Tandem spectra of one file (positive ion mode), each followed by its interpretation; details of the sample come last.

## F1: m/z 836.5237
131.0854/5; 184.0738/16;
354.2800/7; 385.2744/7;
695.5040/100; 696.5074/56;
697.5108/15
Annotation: Ion formula C49H75NO8P+; adduct and structure open. Class: Glycerophospholipids. (p = 0.97). RT = 9.9 min.
Fragment ions: 131.0854: C10H11+; 354.2800: C24H36NO+; 385.2744: C25H37O3+; 695.5040: C47H67O4+

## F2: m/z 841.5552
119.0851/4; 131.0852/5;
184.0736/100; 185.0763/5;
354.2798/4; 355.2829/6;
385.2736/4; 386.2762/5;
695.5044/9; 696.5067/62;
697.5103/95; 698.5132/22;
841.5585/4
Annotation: Unassigned. RT = 9.9 min

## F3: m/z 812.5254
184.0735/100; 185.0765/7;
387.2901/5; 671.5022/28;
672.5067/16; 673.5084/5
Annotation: Ion formula C47H75NO8P+; adduct and structure open. Class: Glycerophospholipids. (p = 0.97). RT = 9.9 min.
Fragment ions: 387.2901: C25H39O3+

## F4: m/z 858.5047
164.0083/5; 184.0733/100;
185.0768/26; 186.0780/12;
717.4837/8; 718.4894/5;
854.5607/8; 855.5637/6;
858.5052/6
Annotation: Unassigned. RT = 10.0 min

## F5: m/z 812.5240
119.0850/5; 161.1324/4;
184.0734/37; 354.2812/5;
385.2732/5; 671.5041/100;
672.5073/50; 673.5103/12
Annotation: Ion formula C47H75NO8P+; adduct and structure open. Class: Glycerophospholipids. (p = 0.99). RT = 10.0 min.
Fragment ions: 119.0850: C9H11+; 161.1324: C12H17+; 354.2812: C24H36NO+; 671.5041: C45H67O4+

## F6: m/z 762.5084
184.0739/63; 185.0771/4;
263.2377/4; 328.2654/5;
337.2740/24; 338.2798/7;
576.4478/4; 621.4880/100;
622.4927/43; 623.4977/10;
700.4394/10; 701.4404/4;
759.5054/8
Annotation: Ion formula C43H73NO8P+; adduct and structure open. Class: Glycerophospholipids. (p = 0.98). RT = 10.0 min.
Fragment ions: 263.2377: C18H31O+; 337.2740: C21H37O3+; 621.4880: C41H65O4+

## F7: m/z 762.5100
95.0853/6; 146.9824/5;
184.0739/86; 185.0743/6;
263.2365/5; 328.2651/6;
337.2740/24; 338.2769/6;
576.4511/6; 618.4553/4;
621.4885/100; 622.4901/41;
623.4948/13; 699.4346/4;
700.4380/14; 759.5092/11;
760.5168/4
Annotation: Ion formula C43H73NO8P+; adduct and structure open. Class: Glycerophospholipids. (p = 0.98). RT = 10.0 min.
Fragment ions: 95.0853: C7H11+; 263.2365: C18H31O+; 328.2651: C22H34NO+; 337.2740: C21H37O3+; 621.4885: C41H65O4+; 699.4346: C41H64O7P+ loss of C2H9NO

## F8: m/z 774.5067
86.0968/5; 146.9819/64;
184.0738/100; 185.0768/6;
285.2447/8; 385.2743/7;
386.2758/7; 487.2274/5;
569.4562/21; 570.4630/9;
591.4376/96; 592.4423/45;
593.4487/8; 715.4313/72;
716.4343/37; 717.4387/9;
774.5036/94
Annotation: Ion formula C42H74NNaO8P+; adduct and structure open. Class: Glycerophospholipids. (p = 0.98). RT = 10.0 min.
Fragment ions: 86.0968: C5H12N+; 146.9819: C2H5NaO4P+; 385.2743: C25H37O3+; 715.4313: C39H65NaO8P+ loss of C3H9N; 774.5036: precursor

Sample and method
Source given for the study: food metagenome
Acquired on: maXis
Material: food and beverage
Method: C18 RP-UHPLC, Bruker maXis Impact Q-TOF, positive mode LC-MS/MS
Extract: ethanol
Title: Global Foodomics dataset 3500
